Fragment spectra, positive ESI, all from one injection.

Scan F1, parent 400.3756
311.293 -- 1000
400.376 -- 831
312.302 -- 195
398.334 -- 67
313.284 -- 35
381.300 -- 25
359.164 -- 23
The ion is C24H50NO3+. RT 23.4 min.
Peaks: 311.293 C20H39O2+ loss of C4H11NO | 400.376 C24H50NO3+ (precursor)
Structure candidates for C24H50NO3 [M]+, most likely first: 2-hydroxyethyl-dimethyl-(2-octadecanoyloxyethyl)azanium, CCCCCCCCCCCCCCCCCC(=O)OCC[N+](C)(C)CCO: 46% | something else: 54%

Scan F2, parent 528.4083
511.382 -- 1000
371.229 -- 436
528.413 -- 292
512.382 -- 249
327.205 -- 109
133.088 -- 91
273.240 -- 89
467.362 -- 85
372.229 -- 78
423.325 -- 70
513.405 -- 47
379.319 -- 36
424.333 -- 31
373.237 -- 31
The ion is C26H58NO9+. Likely class: Organooxygen compounds. RT 23.4 min.
Peaks: 273.240 C16H33O3+ | 371.229 C16H35O9+ | 423.325 C22H47O7+ | 511.382 C26H55O9+ loss of NH3 | 512.382 C25H54NO9+ loss of CH4 | 528.413 C26H58NO9+ (precursor)

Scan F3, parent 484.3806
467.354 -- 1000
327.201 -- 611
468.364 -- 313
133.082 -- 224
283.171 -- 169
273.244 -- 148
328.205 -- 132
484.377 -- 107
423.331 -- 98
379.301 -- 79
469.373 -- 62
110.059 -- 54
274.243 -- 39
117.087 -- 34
C24H54NO8+; most likely C24H50O8 as [M+NH4]+. No structure assigned. Likely class: Organooxygen compounds. RT 23.5 min.
Peaks: 283.171 C12H27O7+ | 327.201 C14H31O8+ | 379.301 C20H43O6+ | 423.331 C22H47O7+ loss of C2H7NO | 467.354 C24H51O8+ loss of NH3 | 484.377 C24H54NO8+ (precursor)
Structure candidates for C24H50O8 [M+NH4]+, most likely first: CCCCCCCCCCOCCOCCOCCOCCOCCOCCOCCO: 49% | CC(C)CCCCCCCOCCOCCOCCOCCOCCOCCOCCO: 10% | something else: 41%

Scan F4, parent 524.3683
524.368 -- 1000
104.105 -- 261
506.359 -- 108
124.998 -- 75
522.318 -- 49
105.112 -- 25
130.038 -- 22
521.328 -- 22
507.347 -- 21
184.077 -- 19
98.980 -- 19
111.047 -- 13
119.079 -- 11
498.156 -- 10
The ion is C26H55NO7P+. Likely class: Glycerophospholipids. RT 25.7 min.
Peaks: 104.105 C5H14NO+ | 124.998 C2H6O4P+ | 184.077 C12H10NO+ | 506.359 C26H53NO6P+ loss of H2O | 507.347 C26H52O7P+ loss of NH3 | 524.368 C26H55NO7P+ (precursor)

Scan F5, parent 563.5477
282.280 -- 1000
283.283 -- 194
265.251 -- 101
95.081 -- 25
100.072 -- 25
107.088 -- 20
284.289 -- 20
The ion is C36H71N2O2+. RT 29.3 min.
Peaks: 265.251 C18H33O+ | 282.280 C18H36NO+

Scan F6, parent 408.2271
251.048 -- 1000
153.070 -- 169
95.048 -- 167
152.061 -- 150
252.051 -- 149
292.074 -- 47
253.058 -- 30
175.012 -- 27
Tentative: Isodecyl diphenyl phosphate (C22H31O4P, [M+NH4]+), CC(C)CCCCCCCOP(=O)(Oc1ccccc1)Oc1ccccc1, or a close isomer. RT 29.6 min.
Peaks: 95.048 C6H7O+ | 153.070 C12H9+ | 251.048 C12H12O4P+

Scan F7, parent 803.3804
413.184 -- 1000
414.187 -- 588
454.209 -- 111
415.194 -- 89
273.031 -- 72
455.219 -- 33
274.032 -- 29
C44H62NaO8P2+; most likely C22H31O4P as [2M+Na]+. No structure assigned. Likely class: Organic phosphoric acids and derivatives. Another ion of the same compound would help confirm this. RT 29.6 min.

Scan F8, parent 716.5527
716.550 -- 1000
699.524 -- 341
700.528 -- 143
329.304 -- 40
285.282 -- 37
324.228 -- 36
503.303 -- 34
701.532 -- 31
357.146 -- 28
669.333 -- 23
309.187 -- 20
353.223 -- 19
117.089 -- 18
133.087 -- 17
C36H78NO12+; most likely C36H74O12 as [M+NH4]+. No structure assigned. Likely class: Organooxygen compounds. RT 30.0 min.
Peaks: 117.089 C6H13O2+ | 324.228 C22H30NO+ | 329.304 C20H41O3+ | 503.303 C22H47O12+ | 699.524 C36H75O12+ loss of NH3 | 716.550 C36H78NO12+ (precursor)
Structure candidates for C36H74O12 [M+NH4]+, most likely first: CCCCCCCCCCCCCCOCCOCCOCCOCCOCCOCCOCCOCCOCCOCCOCCO: 52% | something else: 48%

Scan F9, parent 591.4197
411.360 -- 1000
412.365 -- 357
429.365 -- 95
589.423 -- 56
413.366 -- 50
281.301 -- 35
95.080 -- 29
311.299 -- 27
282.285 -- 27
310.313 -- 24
C35H59O7+; most likely C35H58O7 as [M+H]+. No structure assigned. RT 30.5 min.
Peaks: 411.360 C29H47O+
Structure candidates for C35H58O7 [M+H]+, most likely first: CCC(CCC(C)C1CCC2C3C(=O)C=C4CC(OC5OC(CO)C(O)C(O)C5O)CCC4(C)C3CCC12C)C(C)C: 47% | something else: 53%

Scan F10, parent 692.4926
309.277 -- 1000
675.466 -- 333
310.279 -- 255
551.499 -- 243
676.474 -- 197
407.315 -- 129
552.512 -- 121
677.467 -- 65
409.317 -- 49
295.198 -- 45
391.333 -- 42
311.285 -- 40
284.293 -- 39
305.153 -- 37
The ion is C34H71NNaO11+. Another ion of the same compound would help confirm this. RT 31.1 min.
Peaks: 409.317 C21H45O7+ | 551.499 C33H68NaO4+ | 675.466 C34H68NaO11+ loss of NH3

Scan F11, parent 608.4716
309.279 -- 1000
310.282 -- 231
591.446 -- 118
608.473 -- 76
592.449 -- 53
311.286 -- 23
C32H66NO9+; most likely C32H62O9 as [M+NH4]+. No structure assigned. Likely class: Fatty Acyls. RT 31.5 min.
Peaks: 309.279 C20H37O2+ | 591.446 C32H63O9+ loss of NH3 | 608.473 C32H66NO9+ (precursor)
Structure candidates for C32H62O9 [M+NH4]+, most likely first: CCCCCCCCC=CCCCCCCCC(=O)OCCOCCOCCOCCOCCOCCOCCO (in silico): 17% | something else: 83%

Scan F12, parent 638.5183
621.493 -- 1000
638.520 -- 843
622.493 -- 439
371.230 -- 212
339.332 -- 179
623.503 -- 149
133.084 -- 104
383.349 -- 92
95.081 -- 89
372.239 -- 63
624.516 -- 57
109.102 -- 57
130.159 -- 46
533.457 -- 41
The ion is C34H72NO9+. RT 33.2 min.
Peaks: 109.102 C8H13+ | 621.493 C34H69O9+ loss of NH3 | 622.493 C33H68NO9+ loss of CH4 | 638.520 C34H72NO9+ (precursor)

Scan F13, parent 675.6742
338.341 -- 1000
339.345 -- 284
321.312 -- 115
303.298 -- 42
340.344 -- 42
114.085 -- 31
The ion is C44H87N2O2+. Likely class: Fatty Acyls. RT 34.2 min.
Peaks: 303.298 C17H39N2O2+ | 321.312 C22H41O+ | 338.341 C22H44NO+

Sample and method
Sample origin: Bacteria (unidentified marine isolate)
Mass spectrometer: micrOTOF-Q II
Material: bacterial culture extract
Insecticidal activity class: C
Method: C18 reverse phase, ESI positive, micrOTOF-Q II
Medium: A1 liquid medium
Extract: ethyl acetate
Title: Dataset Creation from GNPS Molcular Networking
Tags: Marine, Bacteria
